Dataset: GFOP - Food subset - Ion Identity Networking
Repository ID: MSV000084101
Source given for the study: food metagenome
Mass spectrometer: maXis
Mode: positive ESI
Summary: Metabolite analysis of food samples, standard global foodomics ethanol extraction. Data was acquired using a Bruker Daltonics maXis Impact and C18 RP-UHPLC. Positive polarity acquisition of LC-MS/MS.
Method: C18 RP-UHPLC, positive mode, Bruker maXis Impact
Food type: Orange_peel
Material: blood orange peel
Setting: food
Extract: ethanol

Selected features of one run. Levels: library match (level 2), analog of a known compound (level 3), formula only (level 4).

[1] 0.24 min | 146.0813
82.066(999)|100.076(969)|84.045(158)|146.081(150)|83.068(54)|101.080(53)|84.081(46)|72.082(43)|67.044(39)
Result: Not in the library, but it fragments like threonine (CC(O)C(N)C(=O)O) offset by +26.0157 = +C2H2. Likely C6H11NO3, observed as [M+H]+. Suggests C2H2 more (two carbons and a double bond). Treat the relationship as a lead only.
Peak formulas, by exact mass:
146.081 C6H12NO3+ precursor
100.076 C5H10NO+ (loss of CH2O2)
84.045 C4H6NO+ (loss of C2H6O2)
82.066 C5H8N+ (loss of CH2O2 + H2O)
72.082 C4H10N+ (loss of C2H2O3)

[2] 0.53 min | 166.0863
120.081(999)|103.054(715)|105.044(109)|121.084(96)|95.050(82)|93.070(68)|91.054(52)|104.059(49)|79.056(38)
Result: Neutral formula C9H11NO2 ([M+H]+); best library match Phenylalanine, SMILES c1cccc(CC(N)C(=O)O)c1.
Peak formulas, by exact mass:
120.081 C8H10N+ phenylalanine immonium
103.054 C8H7+ (loss of CH5NO2)
95.050 C6H7O+ (loss of C3H5NO)
93.070 C7H9+ from *Cc1ccccc1
91.054 C7H7+ benzyl/tropylium

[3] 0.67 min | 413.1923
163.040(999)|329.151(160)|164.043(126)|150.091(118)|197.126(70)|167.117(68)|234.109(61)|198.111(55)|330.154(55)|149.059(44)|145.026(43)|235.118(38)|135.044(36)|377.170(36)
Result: Likely formula C19H28N2O8 ([M+H]+, ion C19H29N2O8+). Confidence 0.96.
Possible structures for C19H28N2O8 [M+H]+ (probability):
O=C(C=Cc1ccc(O)c(O)c1)NCCCCNCC(=O)C(O)C(O)C(O)CO (in silico) 18%
something else 82%
Peak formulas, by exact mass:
329.151 C18H21N2O4+ (loss of CH8O4)
167.117 C9H15N2O+
163.040 C9H7O3+
150.091 C9H12NO+
149.059 C9H9O2+

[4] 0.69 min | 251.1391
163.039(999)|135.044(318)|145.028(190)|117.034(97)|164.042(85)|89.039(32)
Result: Ion formula C13H19N2O3+; adduct and structure open. Confidence 1.00.
Peak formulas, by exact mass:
163.039 C9H7O3+ (loss of C4H12N2)
135.044 C8H7O2+
117.034 C8H5O+

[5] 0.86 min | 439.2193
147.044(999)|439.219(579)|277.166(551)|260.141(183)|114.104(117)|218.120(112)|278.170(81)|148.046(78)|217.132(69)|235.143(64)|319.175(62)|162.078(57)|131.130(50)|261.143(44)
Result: Likely formula C20H30N4O7 ([M+H]+, ion C20H31N4O7+). Class: Cinnamic acids and derivatives. Confidence 0.99.
Possible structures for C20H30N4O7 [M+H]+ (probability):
N=C(NCCCCNC(=O)C=Cc1ccc(O)cc1)NC1OC(CO)C(O)C(O)C1O (in silico) 15%
something else 85%
Peak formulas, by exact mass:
439.219 C20H31N4O7+ precursor
277.166 C14H21N4O2+
260.141 C16H20O3+•
235.143 C13H19N2O2+
147.044 C9H7O2+
131.130 C5H15N4+

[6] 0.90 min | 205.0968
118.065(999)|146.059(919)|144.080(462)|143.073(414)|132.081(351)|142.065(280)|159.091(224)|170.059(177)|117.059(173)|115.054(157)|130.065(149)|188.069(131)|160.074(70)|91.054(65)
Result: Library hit: Tryptophan; C11H12N2O2; [M+H]+; c1ccc2c(CC(N)C(=O)O)c[nH]c2c1.
Peak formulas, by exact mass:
144.080 C10H10N+ (loss of CH3NO2)
143.073 C10H9N+•
142.065 C10H8N+ (loss of CH5NO2)
132.081 C9H10N+ from *Cc1c[nH]c2ccccc12
130.065 C9H8N+ indolylmethyl (quinolinium)
118.065 C8H8N+ from *c1c[nH]c2ccccc12
115.054 C9H7+ (loss of C2H6N2O2)
91.054 C7H7+

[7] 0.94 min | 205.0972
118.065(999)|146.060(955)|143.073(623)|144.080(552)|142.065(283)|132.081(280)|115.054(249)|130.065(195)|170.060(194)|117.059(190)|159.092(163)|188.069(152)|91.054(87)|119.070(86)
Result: Neutral formula C11H12N2O2 ([M+H]+); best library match Tryptophan, SMILES NC(Cc1c[nH]c2ccccc12)C(=O)O.
Peak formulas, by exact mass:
170.060 C11H8NO+ (loss of H2O + NH3)
159.092 C10H11N2+ tryptophan immonium
146.060 C9H8NO+ (loss of C2H5NO)
144.080 C10H10N+ (loss of CH3NO2)
143.073 C10H9N+•
142.065 C10H8N+ (loss of CH5NO2)
132.081 C9H10N+ from *Cc1c[nH]c2ccccc12
130.065 C9H8N+ indolylmethyl (quinolinium)
118.065 C8H8N+ from *c1c[nH]c2ccccc12
115.054 C9H7+ (loss of C2H6N2O2)
91.054 C7H7+

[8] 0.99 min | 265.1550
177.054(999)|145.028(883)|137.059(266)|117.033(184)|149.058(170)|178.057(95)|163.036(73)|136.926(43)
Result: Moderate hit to Feruloylputrescine, COc1cc(C=CC(=O)NCCCCN)ccc1O; C14H20N2O3 as [M+H]+. The formula is firmer than the structure.
Peak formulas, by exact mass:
177.054 C10H9O3+ (loss of C4H12N2)
145.028 C9H5O2+
117.033 C8H5O+

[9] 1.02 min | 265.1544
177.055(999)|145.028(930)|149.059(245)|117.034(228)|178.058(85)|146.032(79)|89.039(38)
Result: Feruloylputrescine, C14H20N2O3, [M+H]+, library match (level 2). SMILES COc1cc(C=CC(=O)NCCCCN)ccc1O.
Peak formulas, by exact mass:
177.055 C10H9O3+ feruloyl acylium
149.059 C9H9O2+ from *C=Cc1ccc(O)c(OC)c1
145.028 C9H5O2+
117.034 C8H5O+
89.039 C7H5+

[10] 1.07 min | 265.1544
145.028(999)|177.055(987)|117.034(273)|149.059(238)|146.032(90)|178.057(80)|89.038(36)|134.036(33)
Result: [M+H]+, C14H20N2O3, COc1cc(C=CC(=O)NCCCCN)ccc1O, Feruloylputrescine [level 2].
Peak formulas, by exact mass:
177.055 C10H9O3+ feruloyl acylium
149.059 C9H9O2+ from *C=Cc1ccc(O)c(OC)c1
145.028 C9H5O2+
117.034 C8H5O+
89.038 C7H5+

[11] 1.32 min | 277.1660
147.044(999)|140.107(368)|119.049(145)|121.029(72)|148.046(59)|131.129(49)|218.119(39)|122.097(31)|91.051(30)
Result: Formula C14H20N4O2, ion [M+H]+. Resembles Coumaroyl agmatine (NC(N)=NCCCCNC(=O)C=Cc1ccc(O)cc1) but not peak for peak; possibly an isomer.
Peak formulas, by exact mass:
147.044 C9H7O2+
131.129 C5H15N4+
119.049 C8H7O+
91.051 C2H7N2O2+

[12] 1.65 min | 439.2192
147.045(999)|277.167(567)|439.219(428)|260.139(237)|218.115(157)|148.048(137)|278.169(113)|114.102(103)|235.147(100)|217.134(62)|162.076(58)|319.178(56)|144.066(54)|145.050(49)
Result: Likely formula C20H30N4O7 ([M+H]+, ion C20H31N4O7+). Confidence 0.99.
Possible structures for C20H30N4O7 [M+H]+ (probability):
N=C(NCCCCNC(=O)C=Cc1ccc(O)cc1)NC1OC(CO)C(O)C(O)C1O (in silico) 15%
something else 85%
Peak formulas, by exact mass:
439.219 C20H31N4O7+ precursor
277.167 C14H21N4O2+
260.139 C14H18N3O2+
235.147 C18H19+
217.134 C13H17N2O+
162.076 C6H12NO4+
147.045 C9H7O2+
145.050 C6H9O4+
144.066 C6H10NO3+
114.102 C5H12N3+

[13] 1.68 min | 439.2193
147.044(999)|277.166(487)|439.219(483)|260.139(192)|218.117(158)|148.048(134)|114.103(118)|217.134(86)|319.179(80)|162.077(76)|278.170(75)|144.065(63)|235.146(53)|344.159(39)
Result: Likely formula C20H30N4O7 ([M+H]+, ion C20H31N4O7+). Confidence 0.99.
Possible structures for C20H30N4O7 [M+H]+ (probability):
N=C(NCCCCNC(=O)C=Cc1ccc(O)cc1)NC1OC(CO)C(O)C(O)C1O (in silico) 15%
something else 85%
Peak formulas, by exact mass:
439.219 C20H31N4O7+ precursor
277.166 C14H21N4O2+
260.139 C14H18N3O2+
218.117 C13H16NO2+
217.134 C13H17N2O+
162.077 C6H12NO4+
147.044 C9H7O2+
144.065 C6H10NO3+
114.103 C5H12N3+

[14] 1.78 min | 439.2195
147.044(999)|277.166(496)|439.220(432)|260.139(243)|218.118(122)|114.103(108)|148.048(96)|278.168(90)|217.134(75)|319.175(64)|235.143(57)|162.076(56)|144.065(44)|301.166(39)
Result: Likely formula C20H30N4O7 ([M+H]+, ion C20H31N4O7+). Confidence 0.99.
Possible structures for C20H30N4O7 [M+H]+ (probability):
N=C(NCCCCNC(=O)C=Cc1ccc(O)cc1)NC1OC(CO)C(O)C(O)C1O (in silico) 15%
something else 85%
Peak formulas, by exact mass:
439.220 C20H31N4O7+ precursor
277.166 C14H21N4O2+
260.139 C14H18N3O2+
235.143 C13H19N2O2+
218.118 C13H16NO2+
217.134 C13H17N2O+
162.076 C6H12NO4+
147.044 C9H7O2+
144.065 C6H10NO3+
114.103 C5H12N3+

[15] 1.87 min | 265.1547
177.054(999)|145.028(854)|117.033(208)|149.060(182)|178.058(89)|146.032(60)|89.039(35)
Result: [M+H]+, C14H20N2O3, COc1cc(C=CC(=O)NCCCCN)ccc1O, Feruloylputrescine [level 2].
Peak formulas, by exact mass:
177.054 C10H9O3+ feruloyl acylium
149.060 C9H9O2+ from *C=Cc1ccc(O)c(OC)c1
145.028 C9H5O2+
117.033 C8H5O+
89.039 C7H5+

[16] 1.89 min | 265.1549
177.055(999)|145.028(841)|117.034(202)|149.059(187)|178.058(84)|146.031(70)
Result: Level 2: Feruloylputrescine | C14H20N2O3 | [M+H]+ | C(CCN)CNC(=O)C=Cc1ccc(O)c(OC)c1.
Peak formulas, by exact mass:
177.055 C10H9O3+ feruloyl acylium
149.059 C9H9O2+ from *C=Cc1ccc(O)c(OC)c1
145.028 C9H5O2+
117.034 C8H5O+

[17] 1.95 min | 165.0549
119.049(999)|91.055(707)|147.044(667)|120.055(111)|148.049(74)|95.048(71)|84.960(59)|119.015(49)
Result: Ion formula C9H9O3+; adduct and structure open. Class: Cinnamic acids and derivatives. Confidence 1.00.
Peak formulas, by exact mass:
147.044 C9H7O2+ (loss of H2O)
119.049 C8H7O+ (loss of CH2O2)
91.055 C7H7+ (loss of C2H2O3)

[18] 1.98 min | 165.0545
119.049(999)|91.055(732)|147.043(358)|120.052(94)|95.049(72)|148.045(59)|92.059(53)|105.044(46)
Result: Ion formula C9H9O3+; adduct and structure open. Confidence 1.00.
Peak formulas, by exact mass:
147.043 C9H7O2+ (loss of H2O)
119.049 C8H7O+ (loss of CH2O2)
95.049 C6H7O+ (loss of C3H2O2)
91.055 C7H7+ (loss of C2H2O3)

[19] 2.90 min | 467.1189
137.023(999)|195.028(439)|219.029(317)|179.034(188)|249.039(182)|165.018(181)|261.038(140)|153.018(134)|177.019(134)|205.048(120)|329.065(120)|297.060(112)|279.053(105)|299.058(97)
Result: Likely formula C21H22O12 ([M+H]+, ion C21H23O12+). Confidence 0.98.
Peak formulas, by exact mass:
329.065 C17H13O7+
297.060 C13H13O8+
249.039 C12H9O6+
219.029 C11H7O5+
195.028 C9H7O5+
179.034 C9H7O4+
177.019 C9H5O4+
165.018 C8H5O4+
153.018 C7H5O4+
137.023 C7H5O3+

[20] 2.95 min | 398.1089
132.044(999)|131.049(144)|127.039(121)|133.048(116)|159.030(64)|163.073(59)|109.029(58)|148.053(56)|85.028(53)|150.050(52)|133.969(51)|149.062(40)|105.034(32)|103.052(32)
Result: Likely formula C17H19NO10 ([M+H]+, ion C17H20NO10+). Confidence 0.94.
Possible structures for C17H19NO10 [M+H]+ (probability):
O=C(O)CC(=O)OCC1OC(OC2C(O)=Nc3ccccc32)C(O)C(O)C1O (in silico) 18%
something else 82%
Peak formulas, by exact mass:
132.044 C8H6NO+
131.049 C9H7O+
127.039 C6H7O3+
109.029 C6H5O2+
85.028 C4H5O2+

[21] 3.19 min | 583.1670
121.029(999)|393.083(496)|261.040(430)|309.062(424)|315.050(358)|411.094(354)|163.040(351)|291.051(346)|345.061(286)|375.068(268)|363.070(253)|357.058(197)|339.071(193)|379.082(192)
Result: Likely formula C26H30O15 ([M+H]+, ion C26H31O15+). Confidence 0.97.
Possible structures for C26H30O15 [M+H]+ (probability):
O=C(CC(=O)c1c(O)c(C2OCC(O)C(O)C2O)c(O)c(C2OC(CO)C(O)C(O)C2O)c1O)c1ccc(O)cc1 12%
something else 88%
Peak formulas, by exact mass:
411.094 C18H19O11+
393.083 C18H17O10+
363.070 C17H15O9+
345.061 C17H13O8+
339.071 C15H15O9+
315.050 C16H11O7+
309.062 C14H13O8+
291.051 C14H11O7+
261.040 C13H9O6+
163.040 C9H7O3+
121.029 C7H5O2+

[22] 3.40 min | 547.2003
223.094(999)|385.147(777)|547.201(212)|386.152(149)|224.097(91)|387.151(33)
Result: Likely formula C22H36O14 ([M+Na]+, ion C22H36NaO14+). Confidence 0.98.
Peak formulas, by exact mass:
547.201 C22H36NaO14+ precursor
385.147 C16H26NaO9+
223.094 C10H16NaO4+

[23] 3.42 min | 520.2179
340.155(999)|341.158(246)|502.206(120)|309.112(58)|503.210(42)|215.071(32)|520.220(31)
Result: Ion formula C26H34NO10+; adduct and structure open. Confidence 0.95.
Peak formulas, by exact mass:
520.220 C26H34NO10+ precursor
502.206 C26H32NO9+ (loss of H2O)
340.155 C20H22NO4+
309.112 C19H17O4+

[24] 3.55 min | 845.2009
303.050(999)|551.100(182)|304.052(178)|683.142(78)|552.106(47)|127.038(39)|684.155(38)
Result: Likely formula C35H40O24 ([M+H]+, ion C35H41O24+). Confidence 0.94.
Peak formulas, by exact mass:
551.100 C24H23O15+
303.050 C15H11O7+

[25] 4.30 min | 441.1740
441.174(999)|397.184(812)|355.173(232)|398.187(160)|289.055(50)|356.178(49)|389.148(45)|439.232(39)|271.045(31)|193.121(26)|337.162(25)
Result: Likely formula C19H30O10 ([M+Na]+, ion C19H30NaO10+). Confidence 0.92.
Peak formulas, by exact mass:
441.174 C19H30NaO10+ precursor
397.184 C18H30NaO8+ (loss of CO2)
355.173 C16H28NaO7+ (loss of C3H2O3)
289.055 C11H13O9+

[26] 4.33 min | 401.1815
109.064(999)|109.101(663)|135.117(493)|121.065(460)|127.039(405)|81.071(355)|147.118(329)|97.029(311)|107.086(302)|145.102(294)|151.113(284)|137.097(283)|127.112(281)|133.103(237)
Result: Ion formula C19H29O9+; adduct and structure open. Confidence 0.92.
Peak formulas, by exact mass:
151.113 C10H15O+
147.118 C11H15+
145.102 C11H13+
137.097 C9H13O+
135.117 C10H15+
127.112 C8H15O+
127.039 C6H7O3+
121.065 C8H9O+
109.101 C8H13+
109.064 C7H9O+
107.086 C8H11+
97.029 C5H5O2+
81.071 C6H9+

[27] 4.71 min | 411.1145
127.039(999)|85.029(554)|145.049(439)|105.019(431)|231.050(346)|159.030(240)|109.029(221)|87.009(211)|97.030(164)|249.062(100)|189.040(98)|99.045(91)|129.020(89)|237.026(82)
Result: Tentative composition C15H23O13+. Confidence 0.80.
Possible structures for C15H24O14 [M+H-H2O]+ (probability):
O=C(O)CC(=O)OCC1OC(OC2C(CO)OC(O)C(O)C2O)C(O)C(O)C1O (in silico) 11%
O=C(O)CC(=O)OCC1OC(OCC2OC(O)C(O)C(O)C2O)C(O)C(O)C1O (in silico) 6%
something else 83%
Peak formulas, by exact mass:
249.062 C9H13O8+
231.050 C9H11O7+
189.040 C7H9O6+
159.030 C6H7O5+
145.049 C6H9O4+
127.039 C6H7O3+
109.029 C6H5O2+
105.019 C3H5O4+
99.045 C5H7O2+
87.009 C3H3O3+
85.029 C4H5O2+

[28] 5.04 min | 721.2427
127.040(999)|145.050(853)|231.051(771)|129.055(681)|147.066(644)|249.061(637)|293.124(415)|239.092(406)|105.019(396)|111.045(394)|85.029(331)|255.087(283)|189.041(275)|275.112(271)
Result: Likely formula C27H44O22 ([M+H]+, ion C27H45O22+). Class: Organooxygen compounds. Confidence 0.92.
Peak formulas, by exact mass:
293.124 C12H21O8+
275.112 C12H19O7+
255.087 C12H15O6+
249.061 C9H13O8+
239.092 C12H15O5+
231.051 C9H11O7+
147.066 C6H11O4+
145.050 C6H9O4+
129.055 C6H9O3+
127.040 C6H7O3+
111.045 C6H7O2+
105.019 C3H5O4+
85.029 C4H5O2+

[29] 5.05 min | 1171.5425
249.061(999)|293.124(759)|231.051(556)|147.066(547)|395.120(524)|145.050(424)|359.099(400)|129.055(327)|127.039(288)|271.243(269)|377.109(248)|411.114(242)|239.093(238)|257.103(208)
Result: Ion formula C53H87O28+; adduct and structure open. Confidence 0.91.
Peak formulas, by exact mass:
411.114 C15H23O13+
395.120 C15H23O12+
377.109 C15H21O11+
359.099 C15H19O10+
293.124 C12H21O8+
271.243 C20H31+
257.103 C12H17O6+
249.061 C9H13O8+
239.093 C12H15O5+
231.051 C9H11O7+
147.066 C6H11O4+
145.050 C6H9O4+
129.055 C6H9O3+
127.039 C6H7O3+

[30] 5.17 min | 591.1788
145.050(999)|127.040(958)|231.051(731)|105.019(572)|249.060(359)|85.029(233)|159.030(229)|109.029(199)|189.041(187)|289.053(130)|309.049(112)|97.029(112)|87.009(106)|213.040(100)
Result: Likely formula C21H34O19 ([M+H]+, ion C21H35O19+). Confidence 0.92.
Peak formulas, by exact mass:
249.060 C9H13O8+
231.051 C9H11O7+
213.040 C9H9O6+
159.030 C6H7O5+
145.050 C6H9O4+
127.040 C6H7O3+
109.029 C6H5O2+
105.019 C3H5O4+
97.029 C5H5O2+
85.029 C4H5O2+

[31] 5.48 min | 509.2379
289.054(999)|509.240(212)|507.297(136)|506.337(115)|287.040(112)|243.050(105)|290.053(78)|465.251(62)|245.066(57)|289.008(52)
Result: Likely formula C24H38O10 ([M+Na]+, ion C24H38NaO10+). Confidence 0.96.
Peak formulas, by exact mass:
509.240 C24H38NaO10+ precursor
289.054 C9H14NaO9+
287.040 C11H11O9+
245.066 C10H13O7+
243.050 C10H11O7+

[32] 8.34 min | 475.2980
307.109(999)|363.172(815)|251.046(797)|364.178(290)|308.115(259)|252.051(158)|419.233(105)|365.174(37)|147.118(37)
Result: Likely formula C28H43O4P ([M+H]+, ion C28H44O4P+). Class: Organic phosphoric acids and derivatives. Confidence 0.90.
Possible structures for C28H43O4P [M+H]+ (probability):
bis(2,4-ditert-butylphenyl) hydrogen phosphate, CC(C)(C)c1ccc(OP(=O)(O)Oc2ccc(C(C)(C)C)cc2C(C)(C)C)c(C(C)(C)C)c1 30%
bis(2,6-ditert-butylphenyl) hydrogen phosphate, CC(C)(C)c1cccc(C(C)(C)C)c1OP(=O)(O)Oc1c(C(C)(C)C)cccc1C(C)(C)C 7%
CC(C)(C)CC(C)(C)c1ccc(OP(=O)(O)Oc2ccc(C(C)(C)CC(C)(C)C)cc2)cc1 4%
bis(3,5-ditert-butylphenyl) hydrogen phosphate, CC(C)(C)c1cc(OP(=O)(O)Oc2cc(C(C)(C)C)cc(C(C)(C)C)c2)cc(C(C)(C)C)c1 3%
something else 56%
Peak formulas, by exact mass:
419.233 C24H36O4P+ (loss of C4H8)
363.172 C20H28O4P+
307.109 C16H20O4P+
251.046 C12H12O4P+

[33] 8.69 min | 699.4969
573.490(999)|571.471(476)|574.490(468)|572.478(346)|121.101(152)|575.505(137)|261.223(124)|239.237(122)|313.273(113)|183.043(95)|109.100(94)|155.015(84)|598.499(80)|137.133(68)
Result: Likely formula C39H71O8P ([M+H]+, ion C39H72O8P+). Confidence 0.94.
Possible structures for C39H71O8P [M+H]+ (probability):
CCC=CCC=CCC=CCCCCCCCC(=O)OC(COC(=O)CCCCCCCCCCCCCCC)COP(=O)(O)OCC 30%
CCC=CCC=CCC=CCCCCCCCC(=O)OCC(COP(=O)(O)OCC)OC(=O)CCCCCCCCCCCCCCC (in silico) 4%
something else 66%
Peak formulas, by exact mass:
575.505 C37H67O4+
573.490 C37H65O4+
572.478 C37H64O4+•
571.471 C37H63O4+
313.273 C19H37O3+
261.223 C18H29O+
239.237 C16H31O+
137.133 C10H17+
121.101 C9H13+
109.100 C8H13+
